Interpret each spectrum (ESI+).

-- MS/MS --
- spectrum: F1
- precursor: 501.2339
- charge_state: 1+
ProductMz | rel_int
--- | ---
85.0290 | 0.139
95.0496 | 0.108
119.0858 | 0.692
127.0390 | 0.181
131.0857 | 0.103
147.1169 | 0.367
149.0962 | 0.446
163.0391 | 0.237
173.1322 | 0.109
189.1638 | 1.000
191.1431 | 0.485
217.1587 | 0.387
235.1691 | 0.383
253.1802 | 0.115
Composition C24H37O11+; not identified further. It comes off at 4.7 min.
Peak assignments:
  253.1802 C15H25O3+
  235.1691 C15H23O2+
  217.1587 C15H21O+
  191.1431 C13H19O+
  189.1638 C14H21+
  173.1322 C13H17+
  163.0391 C9H7O3+
  149.0962 C10H13O+
  147.1169 C11H15+
  131.0857 C10H11+
  127.0390 C6H7O3+
  119.0858 C9H11+
  95.0496 C6H7O+
  85.0290 C4H5O2+

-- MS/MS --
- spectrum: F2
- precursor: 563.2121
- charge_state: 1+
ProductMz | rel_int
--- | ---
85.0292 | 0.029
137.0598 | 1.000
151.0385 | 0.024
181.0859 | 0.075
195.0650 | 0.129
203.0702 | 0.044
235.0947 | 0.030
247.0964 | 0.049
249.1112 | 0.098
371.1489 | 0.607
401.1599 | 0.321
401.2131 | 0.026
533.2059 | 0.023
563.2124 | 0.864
Composition C28H35O12+; not identified further. It comes off at 4.7 min.
Peak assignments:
  563.2124 precursor
  401.1599 C22H25O7+
  371.1489 C21H23O6+
  247.0964 C14H15O4+
  203.0702 C12H11O3+
  195.0650 C10H11O4+
  181.0859 C10H13O3+
  137.0598 C8H9O2+

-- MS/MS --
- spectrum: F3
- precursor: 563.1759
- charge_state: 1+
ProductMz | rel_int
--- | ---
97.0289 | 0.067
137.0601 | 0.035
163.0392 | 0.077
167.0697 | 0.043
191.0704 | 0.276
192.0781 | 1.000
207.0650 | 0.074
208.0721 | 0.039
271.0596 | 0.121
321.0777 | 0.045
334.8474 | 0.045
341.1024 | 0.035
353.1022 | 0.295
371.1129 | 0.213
Ion C27H31O13+, likely [M+H]+ of C27H30O13; structure open. It comes off at 5.1 min.
Peak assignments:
  371.1129 C20H19O7+
  353.1022 C20H17O6+
  321.0777 C19H13O5+
  207.0650 C11H11O4+
  192.0781 C11H12O3+•
  191.0704 C11H11O3+
  163.0392 C9H7O3+
  97.0289 C5H5O2+

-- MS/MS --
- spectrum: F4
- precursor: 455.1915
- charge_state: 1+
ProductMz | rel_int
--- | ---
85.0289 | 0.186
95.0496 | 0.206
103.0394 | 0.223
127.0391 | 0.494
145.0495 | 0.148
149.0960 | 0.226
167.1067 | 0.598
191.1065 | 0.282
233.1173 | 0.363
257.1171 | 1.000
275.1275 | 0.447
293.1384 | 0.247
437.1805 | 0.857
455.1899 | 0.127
Composition C22H31O10+; not identified further. It comes off at 5.2 min.
Peak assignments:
  455.1899 precursor
  437.1805 C22H29O9+ loss of H2O
  293.1384 C16H21O5+
  275.1275 C16H19O4+
  257.1171 C16H17O3+
  233.1173 C14H17O3+
  191.1065 C12H15O2+
  167.1067 C10H15O2+
  149.0960 C10H13O+
  145.0495 C6H9O4+
  127.0391 C6H7O3+
  103.0394 C4H7O3+
  95.0496 C6H7O+
  85.0289 C4H5O2+

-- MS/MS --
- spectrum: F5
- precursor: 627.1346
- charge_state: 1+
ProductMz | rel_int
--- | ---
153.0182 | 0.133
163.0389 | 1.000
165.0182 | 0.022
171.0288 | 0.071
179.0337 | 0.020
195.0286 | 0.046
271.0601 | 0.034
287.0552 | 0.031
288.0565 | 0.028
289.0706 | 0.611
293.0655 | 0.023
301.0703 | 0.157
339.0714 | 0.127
Ion C30H27O15+, likely [M+H]+ of C30H26O15; structure open. It comes off at 5.5 min.
Peak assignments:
  339.0714 C15H15O9+
  289.0706 C15H13O6+
  195.0286 C9H7O5+
  171.0288 C7H7O5+
  163.0389 C9H7O3+
  153.0182 C7H5O4+

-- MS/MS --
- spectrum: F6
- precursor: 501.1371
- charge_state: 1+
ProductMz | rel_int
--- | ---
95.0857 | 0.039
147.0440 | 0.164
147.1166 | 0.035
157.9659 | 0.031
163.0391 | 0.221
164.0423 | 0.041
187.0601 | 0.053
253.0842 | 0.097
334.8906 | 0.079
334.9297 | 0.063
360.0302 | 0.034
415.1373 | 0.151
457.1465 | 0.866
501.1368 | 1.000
Ion C23H26NaO11+, likely [M+Na]+ of C23H26O11; structure open. It comes off at 5.6 min.
Peak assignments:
  501.1368 precursor
  457.1465 C22H26NaO9+ loss of CO2
  415.1373 C20H24NaO8+ loss of C3H2O3
  253.0842 C14H14NaO3+
  187.0601 C8H11O5+
  163.0391 C9H7O3+
  147.1166 C11H15+
  147.0440 C9H7O2+
  95.0857 C7H11+

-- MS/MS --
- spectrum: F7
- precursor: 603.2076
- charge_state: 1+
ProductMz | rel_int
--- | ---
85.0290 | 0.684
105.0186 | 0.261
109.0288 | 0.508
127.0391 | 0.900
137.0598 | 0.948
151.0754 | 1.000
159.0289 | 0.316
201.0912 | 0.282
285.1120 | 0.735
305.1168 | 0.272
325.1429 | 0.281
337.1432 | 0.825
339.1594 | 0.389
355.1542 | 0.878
Composition C30H35O13+; not identified further. It comes off at 5.6 min.
Peak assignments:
  355.1542 C21H23O5+
  339.1594 C21H23O4+
  337.1432 C21H21O4+
  285.1120 C17H17O4+
  201.0912 C13H13O2+
  159.0289 C6H7O5+
  151.0754 C9H11O2+
  137.0598 C8H9O2+
  127.0391 C6H7O3+
  109.0288 C6H5O2+
  105.0186 C3H5O4+
  85.0290 C4H5O2+

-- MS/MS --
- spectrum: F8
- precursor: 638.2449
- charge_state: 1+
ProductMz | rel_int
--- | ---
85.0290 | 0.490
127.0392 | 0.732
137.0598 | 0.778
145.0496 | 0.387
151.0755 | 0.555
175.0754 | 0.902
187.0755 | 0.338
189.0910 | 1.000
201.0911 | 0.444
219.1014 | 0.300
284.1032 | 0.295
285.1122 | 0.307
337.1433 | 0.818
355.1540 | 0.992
Ion C30H40NO14+, likely [M+NH4]+ of C30H36O14; structure open. It comes off at 5.6 min.
Structure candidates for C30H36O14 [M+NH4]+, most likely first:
  COc1ccc(C2OCC3C(c4ccc(OC5OC(COC(=O)CC(=O)O)C(O)C(O)C5O)c(OC)c4)OCC23)cc1OC (in silico), p=0.18
  other, p=0.82
Peak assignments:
  355.1540 C21H23O5+
  337.1433 C21H21O4+
  285.1122 C17H17O4+
  219.1014 C13H15O3+
  201.0911 C13H13O2+
  189.0910 C12H13O2+
  187.0755 C12H11O2+
  175.0754 C11H11O2+
  151.0755 C9H11O2+
  145.0496 C6H9O4+
  137.0598 C8H9O2+
  127.0392 C6H7O3+
  85.0290 C4H5O2+

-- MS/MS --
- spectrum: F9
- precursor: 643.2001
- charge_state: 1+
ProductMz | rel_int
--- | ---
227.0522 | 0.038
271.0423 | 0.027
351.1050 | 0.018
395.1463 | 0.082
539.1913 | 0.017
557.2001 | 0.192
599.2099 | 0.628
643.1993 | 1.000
Ion C30H36NaO14+, likely [M+Na]+ of C30H36O14; structure open. It comes off at 5.6 min.
Structure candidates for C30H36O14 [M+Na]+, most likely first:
  COc1ccc(CC2COC(=O)C2Cc2ccc(OC3OC(COC(=O)CC(=O)O)C(O)C(O)C3O)c(OC)c2)cc1OC (in silico), p=0.07
  COc1ccc(CC2C(=O)OCC2Cc2ccc(OC3OC(COC(=O)CC(=O)O)C(O)C(O)C3O)c(OC)c2)cc1OC (in silico), p=0.04
  other, p=0.89
Peak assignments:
  643.1993 precursor
  599.2099 C29H36NaO12+ loss of CO2
  557.2001 C27H34NaO11+ loss of C3H2O3
  395.1463 C21H24NaO6+
  271.0423 C9H12NaO8+

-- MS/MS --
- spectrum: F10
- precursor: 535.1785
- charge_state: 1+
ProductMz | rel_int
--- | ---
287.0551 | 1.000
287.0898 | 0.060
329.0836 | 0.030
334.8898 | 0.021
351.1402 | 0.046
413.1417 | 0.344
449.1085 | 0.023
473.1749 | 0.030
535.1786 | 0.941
Ion C24H32NaO12+, likely [M+Na]+ of C24H32O12; structure open. It comes off at 5.6 min.
Peak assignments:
  535.1786 precursor
  413.1417 C17H26NaO10+
  287.0898 C14H16NaO5+

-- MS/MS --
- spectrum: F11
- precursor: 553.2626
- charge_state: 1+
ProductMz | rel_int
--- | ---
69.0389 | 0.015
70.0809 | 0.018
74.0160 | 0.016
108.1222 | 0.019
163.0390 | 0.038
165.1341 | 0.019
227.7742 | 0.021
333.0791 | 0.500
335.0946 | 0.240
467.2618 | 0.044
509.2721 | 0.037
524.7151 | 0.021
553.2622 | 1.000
Ion C26H42NaO11+, likely [M+Na]+ of C26H42O11; structure open. Likely class: Prenol lipids. It comes off at 5.6 min.
Peak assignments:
  553.2622 precursor
  509.2721 C25H42NaO9+ loss of CO2
  467.2618 C23H40NaO8+ loss of C3H2O3
  335.0946 C11H20NaO10+
  333.0791 C11H18NaO10+
  163.0390 C9H7O3+

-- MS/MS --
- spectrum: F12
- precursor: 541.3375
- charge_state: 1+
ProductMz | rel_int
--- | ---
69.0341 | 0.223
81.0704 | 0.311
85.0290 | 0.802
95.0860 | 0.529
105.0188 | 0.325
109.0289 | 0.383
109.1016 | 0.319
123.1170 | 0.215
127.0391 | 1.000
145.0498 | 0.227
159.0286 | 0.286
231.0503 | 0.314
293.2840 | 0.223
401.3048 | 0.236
Composition C29H49O9+; not identified further. It comes off at 5.8 min.
Peak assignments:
  401.3048 C26H41O3+
  293.2840 C20H37O+
  231.0503 C9H11O7+
  159.0286 C6H7O5+
  145.0498 C6H9O4+
  127.0391 C6H7O3+
  123.1170 C9H15+
  109.1016 C8H13+
  109.0289 C6H5O2+
  105.0188 C3H5O4+
  95.0860 C7H11+
  85.0290 C4H5O2+
  81.0704 C6H9+
  69.0341 C4H5O+

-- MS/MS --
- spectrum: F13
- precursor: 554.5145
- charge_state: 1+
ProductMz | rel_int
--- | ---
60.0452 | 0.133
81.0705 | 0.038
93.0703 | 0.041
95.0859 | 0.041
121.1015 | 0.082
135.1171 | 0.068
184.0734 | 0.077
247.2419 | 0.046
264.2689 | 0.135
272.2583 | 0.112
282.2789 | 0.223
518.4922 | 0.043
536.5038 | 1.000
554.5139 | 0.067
Composition C34H68NO4+; not identified further. Likely class: Sphingolipids. It comes off at 7.5 min.
Peak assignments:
  554.5139 precursor
  536.5038 C34H66NO3+ loss of H2O
  282.2789 C18H36NO+
  272.2583 C16H34NO2+
  264.2689 C18H34N+
  247.2419 C18H31+
  135.1171 C10H15+
  121.1015 C9H13+
  95.0859 C7H11+
  93.0703 C7H9+
  60.0452 C2H6NO+

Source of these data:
Organism: Chrysanthemum
Acquired on: Orbitrap Fusion
Setting: botanical garden, adult live plants
Material: leaf
Dataset: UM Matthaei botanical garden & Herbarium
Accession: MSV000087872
